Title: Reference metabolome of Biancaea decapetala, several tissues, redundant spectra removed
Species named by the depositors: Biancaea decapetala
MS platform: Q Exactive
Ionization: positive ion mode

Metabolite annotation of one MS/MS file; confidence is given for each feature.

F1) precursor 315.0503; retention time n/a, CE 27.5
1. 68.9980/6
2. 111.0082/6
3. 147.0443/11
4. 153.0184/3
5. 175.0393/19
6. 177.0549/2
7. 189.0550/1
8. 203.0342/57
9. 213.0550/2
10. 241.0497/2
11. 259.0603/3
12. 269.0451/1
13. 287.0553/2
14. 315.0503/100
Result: Ion formula C16H11O7+; adduct and structure open.
Peak formulas, by exact mass: 315.0503 = C16H11O7+ (precursor); 287.0553 = C15H11O6+ (loss of CO); 259.0603 = C14H11O5+ (loss of C2O2); 213.0550 = C13H9O3+; 203.0342 = C11H7O4+; 175.0393 = C10H7O3+; 153.0184 = C7H5O4+; 147.0443 = C9H7O2+; 111.0082 = C5H3O3+; 68.9980 = C3HO2+

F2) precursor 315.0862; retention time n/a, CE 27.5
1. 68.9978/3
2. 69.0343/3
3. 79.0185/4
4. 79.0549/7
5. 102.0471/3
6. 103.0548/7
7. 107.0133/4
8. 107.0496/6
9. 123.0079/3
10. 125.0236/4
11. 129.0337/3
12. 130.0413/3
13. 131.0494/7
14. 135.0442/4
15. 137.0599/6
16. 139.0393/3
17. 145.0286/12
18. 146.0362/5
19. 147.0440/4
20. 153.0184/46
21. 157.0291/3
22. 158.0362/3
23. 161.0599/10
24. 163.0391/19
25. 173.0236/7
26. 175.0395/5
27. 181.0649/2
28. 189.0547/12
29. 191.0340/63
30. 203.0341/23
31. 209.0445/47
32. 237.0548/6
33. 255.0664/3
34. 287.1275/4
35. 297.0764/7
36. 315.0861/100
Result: Ion formula C17H15O6+; adduct and structure open.
Peak formulas, by exact mass: 315.0861 = C17H15O6+ (precursor); 297.0764 = C17H13O5+ (loss of H2O); 255.0664 = C15H11O4+ (loss of C2H4O2); 237.0548 = C15H9O3+ (loss of C2H6O3); 209.0445 = C10H9O5+; 203.0341 = C11H7O4+; 191.0340 = C10H7O4+; 189.0547 = C11H9O3+; 175.0395 = C10H7O3+; 163.0391 = C9H7O3+; 161.0599 = C10H9O2+; 153.0184 = C7H5O4+; 147.0440 = C9H7O2+; 145.0286 = C9H5O2+; 139.0393 = C7H7O3+; 137.0599 = C8H9O2+; 135.0442 = C8H7O2+; 131.0494 = C9H7O+; 129.0337 = C9H5O+; 125.0236 = C6H5O3+; 107.0496 = C7H7O+; 103.0548 = C8H7+; 79.0549 = C6H7+; 79.0185 = C5H3O+; 69.0343 = C4H5O+; 68.9978 = C3HO2+

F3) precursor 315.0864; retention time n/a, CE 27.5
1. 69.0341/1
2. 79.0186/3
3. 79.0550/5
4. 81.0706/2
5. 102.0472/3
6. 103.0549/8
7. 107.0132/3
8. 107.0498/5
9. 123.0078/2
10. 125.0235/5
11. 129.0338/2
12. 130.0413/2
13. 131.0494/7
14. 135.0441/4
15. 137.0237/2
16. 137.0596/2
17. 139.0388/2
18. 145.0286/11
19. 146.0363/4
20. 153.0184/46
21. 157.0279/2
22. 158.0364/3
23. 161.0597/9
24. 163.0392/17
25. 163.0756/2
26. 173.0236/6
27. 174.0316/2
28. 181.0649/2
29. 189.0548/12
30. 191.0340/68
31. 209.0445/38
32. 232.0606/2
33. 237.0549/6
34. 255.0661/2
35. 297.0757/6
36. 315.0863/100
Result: Likely formula C17H14O6 ([M+H]+, ion C17H15O6+).
Peak formulas, by exact mass: 315.0863 = C17H15O6+ (precursor); 297.0757 = C17H13O5+ (loss of H2O); 237.0549 = C15H9O3+ (loss of C2H6O3); 209.0445 = C10H9O5+; 191.0340 = C10H7O4+; 189.0548 = C11H9O3+; 163.0392 = C9H7O3+; 161.0597 = C10H9O2+; 153.0184 = C7H5O4+; 145.0286 = C9H5O2+; 135.0441 = C8H7O2+; 131.0494 = C9H7O+; 125.0235 = C6H5O3+; 107.0498 = C7H7O+; 103.0549 = C8H7+; 79.0550 = C6H7+; 79.0186 = C5H3O+
